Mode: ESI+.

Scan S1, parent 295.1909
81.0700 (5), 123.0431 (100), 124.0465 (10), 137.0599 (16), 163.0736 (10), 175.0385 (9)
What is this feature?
The ion is C17H27O4+. Confidence 0.99. Observed at 278 s.
Peaks: 81.0700: C6H9+ | 123.0431: C7H7O2+ | 137.0599: C8H9O2+
Chance of each structure for C17H26O4 [M+H]+: 11-(3,4-dihydroxyphenyl)undecanoic acid, O=C(O)CCCCCCCCCCc1ccc(O)c(O)c1, p=0.09 | octyl 3-(3,4-dihydroxyphenyl)propanoate, CCCCCCCCOC(=O)CCc1ccc(O)c(O)c1, p=0.04 | other, p=0.87

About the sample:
Organism or sample type: Mus musculus
Mass spectrometer: maXis
Study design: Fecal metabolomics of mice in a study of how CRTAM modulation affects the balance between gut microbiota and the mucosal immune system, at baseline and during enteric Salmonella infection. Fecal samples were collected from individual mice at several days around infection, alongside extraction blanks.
Sex: female
Material: feces
Time: day 0
Treatment: Salmonella infection
Health: healthy
Method: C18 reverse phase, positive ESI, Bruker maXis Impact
Extract: 50% methanol
Study: SEED - Mouse Fecal Samples
Tags: mouse, fecal, CMI, SEED
